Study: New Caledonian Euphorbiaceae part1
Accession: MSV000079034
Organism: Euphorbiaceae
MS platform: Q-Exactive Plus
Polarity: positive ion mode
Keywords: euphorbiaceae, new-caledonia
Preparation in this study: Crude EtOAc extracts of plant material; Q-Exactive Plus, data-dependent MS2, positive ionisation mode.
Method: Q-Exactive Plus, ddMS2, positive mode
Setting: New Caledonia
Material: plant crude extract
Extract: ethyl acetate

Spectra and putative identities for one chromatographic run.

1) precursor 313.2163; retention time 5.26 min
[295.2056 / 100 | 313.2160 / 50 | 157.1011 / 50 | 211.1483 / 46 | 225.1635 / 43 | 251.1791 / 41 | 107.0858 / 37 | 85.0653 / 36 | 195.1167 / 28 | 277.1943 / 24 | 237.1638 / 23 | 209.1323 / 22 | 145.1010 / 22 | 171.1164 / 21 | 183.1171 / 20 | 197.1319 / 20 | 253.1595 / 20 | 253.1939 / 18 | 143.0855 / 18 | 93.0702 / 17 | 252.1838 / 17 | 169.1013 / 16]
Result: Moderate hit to dydrogesterone, C1CC(=O)C=C2C=CC3C(CCC4(C)C(C(C)=O)CCC34)C12C; C21H28O2 as [M+H]+. The formula is firmer than the structure. The spectrum does not separate it from CC(=O)C1CCC2C3=CC=C4CC(=O)CCC4(C)C3CCC12C. (Lipids and lipid-like molecules > Steroids and steroid derivatives)

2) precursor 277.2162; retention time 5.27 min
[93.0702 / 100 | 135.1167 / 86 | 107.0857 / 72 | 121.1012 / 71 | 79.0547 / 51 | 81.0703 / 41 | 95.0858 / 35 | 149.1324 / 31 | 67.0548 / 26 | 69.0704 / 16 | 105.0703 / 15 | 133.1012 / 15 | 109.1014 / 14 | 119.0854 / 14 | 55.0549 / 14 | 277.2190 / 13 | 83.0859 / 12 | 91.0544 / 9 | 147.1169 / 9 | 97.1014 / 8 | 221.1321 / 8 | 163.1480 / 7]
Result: Assigned ions: 107.0857 C8H11+, 93.0702 C7H9+. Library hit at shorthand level: FA 18:3;O | C18H30O3 | [M+H-H2O]+. The places of the oxygens and of any double bond are not determined. Belongs to fatty acid.

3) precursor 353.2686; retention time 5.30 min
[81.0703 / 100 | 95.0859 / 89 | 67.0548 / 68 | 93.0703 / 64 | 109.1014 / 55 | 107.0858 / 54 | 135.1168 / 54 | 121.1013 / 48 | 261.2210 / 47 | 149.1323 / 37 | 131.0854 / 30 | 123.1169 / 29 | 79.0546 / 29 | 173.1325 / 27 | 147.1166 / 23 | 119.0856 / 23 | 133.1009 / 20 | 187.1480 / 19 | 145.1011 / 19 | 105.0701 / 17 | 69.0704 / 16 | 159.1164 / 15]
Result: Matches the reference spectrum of MG 18:3: C21H36O4, ion [M+H]+. Belongs to monoacylglycerol.

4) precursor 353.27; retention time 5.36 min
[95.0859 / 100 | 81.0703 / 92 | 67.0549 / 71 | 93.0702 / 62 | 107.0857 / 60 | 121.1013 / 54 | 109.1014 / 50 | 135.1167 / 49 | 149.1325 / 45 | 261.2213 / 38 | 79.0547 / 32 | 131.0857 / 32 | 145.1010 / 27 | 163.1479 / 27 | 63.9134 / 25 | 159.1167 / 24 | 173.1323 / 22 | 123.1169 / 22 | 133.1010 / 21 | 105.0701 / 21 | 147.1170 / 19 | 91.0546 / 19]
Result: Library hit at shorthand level: MG 18:3 | C21H36O4 | [M+H]+. Belongs to monoacylglycerol.

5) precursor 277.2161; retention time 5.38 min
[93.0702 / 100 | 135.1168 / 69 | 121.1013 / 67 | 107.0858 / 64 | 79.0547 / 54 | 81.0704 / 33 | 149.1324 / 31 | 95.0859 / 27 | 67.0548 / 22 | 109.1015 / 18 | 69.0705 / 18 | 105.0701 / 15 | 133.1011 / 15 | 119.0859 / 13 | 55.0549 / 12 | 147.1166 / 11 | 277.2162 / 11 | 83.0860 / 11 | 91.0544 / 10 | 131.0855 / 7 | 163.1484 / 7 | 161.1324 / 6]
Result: Fragments: 107.0858 C8H11+, 93.0702 C7H9+, 81.0704 C6H9+, 79.0547 C6H7+. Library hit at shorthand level: FA 18:3;O | C18H30O3 | [M+H-H2O]+. Only the carbons, unsaturation and extra oxygens of the chain are known. (fatty acid)

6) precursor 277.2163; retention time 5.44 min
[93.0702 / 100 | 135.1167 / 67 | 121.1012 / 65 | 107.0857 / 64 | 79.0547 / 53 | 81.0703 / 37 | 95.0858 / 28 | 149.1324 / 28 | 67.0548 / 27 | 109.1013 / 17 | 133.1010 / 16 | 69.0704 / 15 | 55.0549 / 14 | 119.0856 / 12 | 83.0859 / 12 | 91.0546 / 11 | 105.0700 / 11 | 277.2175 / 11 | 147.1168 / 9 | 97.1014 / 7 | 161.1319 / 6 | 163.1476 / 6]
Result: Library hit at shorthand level: FA 18:3;O | C18H30O3 | [M+H-H2O]+. The places of the oxygens and of any double bond are not determined. Class: fatty acid.

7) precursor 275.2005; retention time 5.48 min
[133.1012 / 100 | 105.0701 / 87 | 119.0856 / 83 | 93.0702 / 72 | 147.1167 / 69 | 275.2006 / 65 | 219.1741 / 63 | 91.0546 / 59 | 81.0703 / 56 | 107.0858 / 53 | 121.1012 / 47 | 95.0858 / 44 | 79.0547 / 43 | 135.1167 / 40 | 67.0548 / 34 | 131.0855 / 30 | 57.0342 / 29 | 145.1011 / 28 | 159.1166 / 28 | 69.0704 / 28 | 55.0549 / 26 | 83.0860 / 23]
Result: FA 18:4;O, C18H28O3, [M+H-H2O]+ (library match). The places of the oxygens and of any double bond are not determined. Compound class: fatty acid.

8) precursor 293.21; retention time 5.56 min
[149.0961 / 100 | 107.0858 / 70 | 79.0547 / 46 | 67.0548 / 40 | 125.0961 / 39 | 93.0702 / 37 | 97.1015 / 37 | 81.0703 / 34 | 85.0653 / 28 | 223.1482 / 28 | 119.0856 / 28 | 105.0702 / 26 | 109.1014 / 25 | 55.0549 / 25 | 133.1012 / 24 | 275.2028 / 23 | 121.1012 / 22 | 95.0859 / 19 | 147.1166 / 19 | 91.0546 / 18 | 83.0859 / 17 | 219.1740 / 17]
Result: Lipid FA 18:4;O (C18H28O3, [M+H]+), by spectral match. Belongs to fatty acid.

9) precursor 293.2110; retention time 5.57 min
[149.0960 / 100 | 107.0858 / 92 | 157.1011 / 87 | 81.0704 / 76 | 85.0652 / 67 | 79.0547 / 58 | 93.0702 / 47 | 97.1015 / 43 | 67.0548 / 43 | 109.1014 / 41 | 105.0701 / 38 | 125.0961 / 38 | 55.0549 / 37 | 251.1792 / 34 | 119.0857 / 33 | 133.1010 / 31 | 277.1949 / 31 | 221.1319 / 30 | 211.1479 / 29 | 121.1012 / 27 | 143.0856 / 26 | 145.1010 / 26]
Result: C18H28O3, [M+H]+: FA 18:4;O or an isomer (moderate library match). Compound class: fatty acid.

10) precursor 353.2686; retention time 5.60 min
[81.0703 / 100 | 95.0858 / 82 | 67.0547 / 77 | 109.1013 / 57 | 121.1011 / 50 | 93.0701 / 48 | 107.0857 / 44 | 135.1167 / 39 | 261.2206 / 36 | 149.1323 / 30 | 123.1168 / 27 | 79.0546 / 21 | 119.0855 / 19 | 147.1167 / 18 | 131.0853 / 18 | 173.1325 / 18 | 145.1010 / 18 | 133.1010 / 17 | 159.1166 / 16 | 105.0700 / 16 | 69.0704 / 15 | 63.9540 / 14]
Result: Fragments: 109.1013 C8H13+, 95.0858 C7H11+, 81.0703 C6H9+, 67.0547 C5H7+. MG 18:3, C21H36O4, [M+H]+ (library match). Double-bond position and branching are not determined. Class: monoacylglycerol.

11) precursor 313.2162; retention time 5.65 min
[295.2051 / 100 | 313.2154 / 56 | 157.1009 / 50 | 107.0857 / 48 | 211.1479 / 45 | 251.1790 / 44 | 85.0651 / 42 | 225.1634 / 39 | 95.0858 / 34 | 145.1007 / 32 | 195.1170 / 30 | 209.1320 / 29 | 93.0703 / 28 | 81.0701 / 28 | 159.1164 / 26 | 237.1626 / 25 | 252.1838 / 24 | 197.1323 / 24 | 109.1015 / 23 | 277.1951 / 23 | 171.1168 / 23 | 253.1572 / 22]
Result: Formula C21H28O2, ion [M+H]+. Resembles dydrogesterone (CC(=O)C1CCC2C3C=CC4=CC(=O)CCC4(C)C3CCC12C) but not peak for peak; possibly an isomer. Could also be CC(=O)C1CCC2C3=CC=C4CC(=O)CCC4(C)C3CCC12C. Belongs to Lipids and lipid-like molecules / Steroids and steroid derivatives.

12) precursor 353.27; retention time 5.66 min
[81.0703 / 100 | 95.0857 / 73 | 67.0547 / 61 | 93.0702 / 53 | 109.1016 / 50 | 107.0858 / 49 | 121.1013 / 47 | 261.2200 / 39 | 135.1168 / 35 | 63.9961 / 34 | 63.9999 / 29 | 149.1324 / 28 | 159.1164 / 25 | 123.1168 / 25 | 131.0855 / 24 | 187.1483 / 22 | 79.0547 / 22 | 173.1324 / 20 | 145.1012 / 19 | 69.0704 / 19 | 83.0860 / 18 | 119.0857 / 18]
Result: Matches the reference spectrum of MG 18:3: C21H36O4, ion [M+H]+. Belongs to monoacylglycerol.
